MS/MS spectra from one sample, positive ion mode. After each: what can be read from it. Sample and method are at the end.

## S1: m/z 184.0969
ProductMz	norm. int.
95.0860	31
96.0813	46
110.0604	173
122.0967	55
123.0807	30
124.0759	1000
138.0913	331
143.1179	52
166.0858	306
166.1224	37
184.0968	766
The ion is C9H14NO3+. RT = 4.0 min

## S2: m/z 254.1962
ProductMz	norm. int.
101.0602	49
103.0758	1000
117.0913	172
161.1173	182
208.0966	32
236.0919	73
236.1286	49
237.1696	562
Fragments: 237.1696 C11H25O5+, 103.0758 C5H11O2+. Ion C11H28NO5+, likely [M+NH4]+ of C11H24O5; structure open. Class: Organooxygen compounds. RT = 4.0 min.
Chance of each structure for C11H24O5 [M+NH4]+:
CC(O)COC(C)COC(C)COCCO: 0.28
CC(CO)OCC(C)OCC(C)OCCO (in silico): 0.04
other: 0.68

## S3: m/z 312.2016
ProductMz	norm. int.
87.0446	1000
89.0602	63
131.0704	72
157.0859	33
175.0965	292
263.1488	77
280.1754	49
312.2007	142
Ion C13H30NO7+, likely [M+NH4]+ of C13H26O7; structure open. Class: Organooxygen compounds. RT = 4.0 min.
Chance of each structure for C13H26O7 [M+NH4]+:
COCCOCCOCCOCCOCCOC(C)=O: 0.18
2-methoxy-1,4,7,10,13,16-hexaoxacyclooctadecane, COC1COCCOCCOCCOCCOCCO1: 0.07
COCCOCCOCCOCCOCCOCC=O: 0.03
other: 0.72

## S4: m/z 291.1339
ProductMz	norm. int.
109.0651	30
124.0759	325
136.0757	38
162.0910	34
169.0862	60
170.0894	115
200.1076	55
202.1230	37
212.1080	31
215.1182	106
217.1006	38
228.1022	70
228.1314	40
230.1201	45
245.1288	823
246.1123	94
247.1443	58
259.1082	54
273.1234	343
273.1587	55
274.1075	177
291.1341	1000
Assigned ions: 274.1075 C15H16NO4+, 273.1234 C15H17N2O3+, 245.1288 C14H17N2O2+, 124.0759 C7H10NO+. The ion is C15H19N2O4+. RT = 4.0 min

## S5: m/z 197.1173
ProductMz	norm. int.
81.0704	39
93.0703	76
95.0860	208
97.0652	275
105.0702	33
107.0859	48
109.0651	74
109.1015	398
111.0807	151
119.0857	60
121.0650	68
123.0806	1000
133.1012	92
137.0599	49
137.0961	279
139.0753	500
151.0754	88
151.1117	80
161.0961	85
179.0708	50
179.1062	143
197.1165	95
The ion is C11H17O3+. RT = 4.0 min

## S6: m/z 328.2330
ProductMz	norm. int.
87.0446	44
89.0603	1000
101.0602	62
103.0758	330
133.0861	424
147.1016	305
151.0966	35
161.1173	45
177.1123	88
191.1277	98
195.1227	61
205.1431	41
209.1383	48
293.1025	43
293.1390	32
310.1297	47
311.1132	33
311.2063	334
Ion C14H34NO7+, likely [M+NH4]+ of C14H30O7; structure open. Class: Organooxygen compounds. RT = 4.0 min.
Chance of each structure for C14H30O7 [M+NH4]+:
OCCCOCCOCCOCCOCCOCCCO: 0.10
OCCCOCCCOCCOCCOCCOCCO (in silico): 0.05
CC(O)COC(C)COCCOCCOCCOCCO (in silico): 0.04
other: 0.81

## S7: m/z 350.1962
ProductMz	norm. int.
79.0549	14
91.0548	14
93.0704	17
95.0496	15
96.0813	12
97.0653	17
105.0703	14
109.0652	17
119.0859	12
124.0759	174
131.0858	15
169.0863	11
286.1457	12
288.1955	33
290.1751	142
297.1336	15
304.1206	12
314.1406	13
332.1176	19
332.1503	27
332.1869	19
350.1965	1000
Peaks explained: 290.1751 C17H24NO3+, 288.1955 C18H26NO2+, 124.0759 C7H10NO+. Ion formula probably C19H28NO5+. RT = 4.1 min

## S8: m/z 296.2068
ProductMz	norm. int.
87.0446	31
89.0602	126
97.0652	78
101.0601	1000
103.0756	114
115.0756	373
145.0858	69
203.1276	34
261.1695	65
Ion C13H30NO6+, likely [M+NH4]+ of C13H26O6; structure open. RT = 4.1 min

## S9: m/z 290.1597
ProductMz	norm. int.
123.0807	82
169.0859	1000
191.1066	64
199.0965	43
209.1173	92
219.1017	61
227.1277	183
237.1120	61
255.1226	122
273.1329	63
Fragment formulas: 255.1226 C13H19O5+, 227.1277 C12H19O4+, 209.1173 C12H17O3+, 169.0859 C9H13O3+. The ion is C13H24NO6+. RT = 4.1 min

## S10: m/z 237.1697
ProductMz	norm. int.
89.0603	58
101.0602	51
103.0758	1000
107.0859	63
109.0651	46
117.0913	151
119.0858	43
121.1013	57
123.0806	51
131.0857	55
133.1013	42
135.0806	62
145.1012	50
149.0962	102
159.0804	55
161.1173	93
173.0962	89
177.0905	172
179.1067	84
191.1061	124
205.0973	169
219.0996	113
Ion C11H25O5+, likely [M+H]+ of C11H24O5; structure open. Class: Organooxygen compounds. RT = 4.1 min

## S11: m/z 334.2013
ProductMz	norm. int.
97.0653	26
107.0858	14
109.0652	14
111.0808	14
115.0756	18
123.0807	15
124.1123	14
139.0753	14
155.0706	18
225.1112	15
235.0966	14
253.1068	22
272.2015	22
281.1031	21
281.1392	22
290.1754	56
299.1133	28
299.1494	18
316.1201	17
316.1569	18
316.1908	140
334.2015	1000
The ion is C19H28NO4+. RT = 4.1 min.
Chance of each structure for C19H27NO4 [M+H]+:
Drotebanol, COc1ccc2c(c1OC)C13CCN(C)C(C2)C1(O)CCC(O)C3: 0.23
Methiosetin, CC(O)C1C(=O)C(=C(O)C2C(C)C=CC3CCCCC32)C(=O)N1C: 0.07
other: 0.70

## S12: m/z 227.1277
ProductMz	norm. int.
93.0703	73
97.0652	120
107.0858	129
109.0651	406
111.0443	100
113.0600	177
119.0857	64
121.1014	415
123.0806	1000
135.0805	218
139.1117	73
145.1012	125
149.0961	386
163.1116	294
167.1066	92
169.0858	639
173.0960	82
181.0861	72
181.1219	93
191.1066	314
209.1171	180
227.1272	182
The ion is C12H19O4+. May be an in-source fragment of S9. RT = 4.2 min

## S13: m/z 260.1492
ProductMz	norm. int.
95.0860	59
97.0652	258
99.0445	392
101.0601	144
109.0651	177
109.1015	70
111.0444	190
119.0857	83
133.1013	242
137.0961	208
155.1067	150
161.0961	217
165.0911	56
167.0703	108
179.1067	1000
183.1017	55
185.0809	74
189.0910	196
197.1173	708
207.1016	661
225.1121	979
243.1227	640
Peaks explained: 243.1227 C12H19O5+, 225.1121 C12H17O4+, 207.1016 C12H15O3+, 197.1173 C11H17O3+, 179.1067 C11H15O2+, 99.0445 C5H7O2+. The ion is C12H22NO5+. RT = 4.2 min

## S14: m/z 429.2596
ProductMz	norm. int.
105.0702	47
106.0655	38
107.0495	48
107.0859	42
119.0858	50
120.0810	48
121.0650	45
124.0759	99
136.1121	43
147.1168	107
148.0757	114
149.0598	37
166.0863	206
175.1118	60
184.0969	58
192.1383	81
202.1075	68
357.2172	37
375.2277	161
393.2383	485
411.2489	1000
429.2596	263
Ion C21H37N2O7+, likely [M+H]+ of C21H36N2O7; structure open. RT = 4.2 min

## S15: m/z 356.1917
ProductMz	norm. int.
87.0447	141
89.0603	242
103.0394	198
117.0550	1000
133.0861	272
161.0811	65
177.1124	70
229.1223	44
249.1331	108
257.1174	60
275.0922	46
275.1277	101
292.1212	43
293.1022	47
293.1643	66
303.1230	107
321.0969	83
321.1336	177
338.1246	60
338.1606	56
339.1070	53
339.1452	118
Ion C14H30NO9+, likely [M+NH4]+ of C14H26O9; structure open. Class: Carboxylic acids and derivatives. RT = 4.2 min.
Chance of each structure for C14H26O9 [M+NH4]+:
COC(=O)COCCOCCOCCOCCOCC(=O)OC: 0.12
O=C(O)CCOCCOCCOCCOCCOCCC(=O)O: 0.03
other: 0.85

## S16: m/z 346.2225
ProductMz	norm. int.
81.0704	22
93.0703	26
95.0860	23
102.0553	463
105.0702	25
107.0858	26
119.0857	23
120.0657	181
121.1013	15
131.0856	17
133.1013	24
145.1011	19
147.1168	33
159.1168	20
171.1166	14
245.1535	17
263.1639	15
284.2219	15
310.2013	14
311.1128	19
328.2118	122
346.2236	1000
Fragment formulas: 328.2118 C17H30NO5+, 120.0657 C4H10NO3+, 102.0553 C4H8NO2+. Ion C17H32NO6+, likely [M+H]+ of C17H31NO6; structure open. RT = 4.2 min

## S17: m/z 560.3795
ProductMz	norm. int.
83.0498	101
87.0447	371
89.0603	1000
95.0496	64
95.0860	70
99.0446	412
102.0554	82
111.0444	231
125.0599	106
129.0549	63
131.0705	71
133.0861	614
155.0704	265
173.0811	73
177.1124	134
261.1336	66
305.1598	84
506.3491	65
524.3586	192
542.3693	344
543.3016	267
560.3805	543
Assigned ions: 133.0861 C6H13O3+, 99.0446 C5H7O2+, 89.0603 C4H9O2+, 87.0447 C4H7O2+. Ion formula probably C29H54NO9+. RT = 4.2 min

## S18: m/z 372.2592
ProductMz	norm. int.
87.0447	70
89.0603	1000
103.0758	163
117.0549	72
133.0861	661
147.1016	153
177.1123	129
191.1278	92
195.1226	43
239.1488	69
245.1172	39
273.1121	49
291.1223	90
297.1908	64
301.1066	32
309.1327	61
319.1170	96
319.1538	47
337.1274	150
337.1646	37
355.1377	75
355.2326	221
Peaks explained: 355.2326 C16H35O8+, 177.1123 C8H17O4+, 147.1016 C7H15O3+, 133.0861 C6H13O3+, 103.0758 C5H11O2+, 89.0603 C4H9O2+. Ion C16H38NO8+, likely [M+NH4]+ of C16H34O8; structure open. Class: Organooxygen compounds. RT = 4.2 min.
Chance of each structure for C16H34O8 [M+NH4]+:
CC(CO)OCC(C)OCCOCCOCCOCCOCCO (in silico): 0.10
CC(O)COC(C)COCCOCCOCCOCCOCCO (in silico): 0.06
other: 0.84

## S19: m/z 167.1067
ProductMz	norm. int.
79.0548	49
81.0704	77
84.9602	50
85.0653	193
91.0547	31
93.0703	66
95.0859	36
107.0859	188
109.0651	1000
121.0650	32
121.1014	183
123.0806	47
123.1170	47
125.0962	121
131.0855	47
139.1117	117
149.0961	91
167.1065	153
The ion is C10H15O2+. RT = 4.2 min

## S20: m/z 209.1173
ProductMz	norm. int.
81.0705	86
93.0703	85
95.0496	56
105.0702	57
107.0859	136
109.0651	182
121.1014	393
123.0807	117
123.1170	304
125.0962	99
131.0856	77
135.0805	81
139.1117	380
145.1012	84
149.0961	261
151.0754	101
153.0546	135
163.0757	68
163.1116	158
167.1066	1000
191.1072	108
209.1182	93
The ion is C12H17O3+. RT = 4.2 min

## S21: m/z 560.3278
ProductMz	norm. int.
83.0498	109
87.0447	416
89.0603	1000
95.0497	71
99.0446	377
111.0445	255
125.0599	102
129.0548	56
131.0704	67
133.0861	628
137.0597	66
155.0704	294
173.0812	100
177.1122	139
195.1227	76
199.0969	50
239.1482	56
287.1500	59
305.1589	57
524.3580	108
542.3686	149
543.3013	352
Ion C24H50NO13+, likely [M+NH4]+ of C24H46O13; structure open. RT = 4.3 min

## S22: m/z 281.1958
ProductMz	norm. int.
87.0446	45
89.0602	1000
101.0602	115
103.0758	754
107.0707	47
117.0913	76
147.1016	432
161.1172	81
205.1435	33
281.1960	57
Assigned ions: 147.1016 C7H15O3+, 103.0758 C5H11O2+, 101.0602 C5H9O2+, 89.0602 C4H9O2+. The ion is C13H29O6+. Class: Organooxygen compounds. RT = 4.3 min

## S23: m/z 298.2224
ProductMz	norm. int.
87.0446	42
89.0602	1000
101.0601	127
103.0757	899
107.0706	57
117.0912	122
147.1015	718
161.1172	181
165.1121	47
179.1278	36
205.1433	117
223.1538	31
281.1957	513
Ion C13H32NO6+, likely [M+NH4]+ of C13H28O6; structure open. Class: Organooxygen compounds. RT = 4.3 min.
Chance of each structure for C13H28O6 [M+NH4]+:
OCCCOCCCOCCCOCCOCCO (in silico): 0.09
OCCCOCC(COCCCO)COCCCO: 0.03
COCCOCCCOCCOCCOCCOC (in silico): 0.03
OCCCOCCCOCCOCCOCCCO (in silico): 0.03
other: 0.82

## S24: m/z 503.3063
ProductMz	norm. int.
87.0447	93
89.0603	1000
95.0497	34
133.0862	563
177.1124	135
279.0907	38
C22H46O12, [M+H]+: undecaethylene glycol or an isomer (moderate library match). OCCOCCOCCOCCOCCOCCOCCOCCOCCOCCOCCO. Belongs to Organic oxygen compounds > Organooxygen compounds. RT = 4.3 min

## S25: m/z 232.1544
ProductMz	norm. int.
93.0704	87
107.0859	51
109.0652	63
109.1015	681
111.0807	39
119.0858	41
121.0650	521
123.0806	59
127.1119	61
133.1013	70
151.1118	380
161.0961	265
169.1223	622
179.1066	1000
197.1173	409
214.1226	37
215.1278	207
Fragments: 197.1173 C11H17O3+, 179.1066 C11H15O2+, 169.1223 C10H17O2+, 151.1118 C10H15O+, 121.0650 C8H9O+, 109.1015 C8H13+. The ion is C11H22NO4+. RT = 4.3 min

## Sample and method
Organism listed for the study: Bacillariophyta
MS platform: Q Exactive
Study design: The design appears to include several culture groups (coded 1, 2 and C) with blanks and a pooled QC.
Preparation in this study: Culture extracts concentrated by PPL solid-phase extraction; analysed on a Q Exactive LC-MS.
Extract: PPL solid-phase extraction
Project: Non-targeted metabolomics of diatom culture extracts
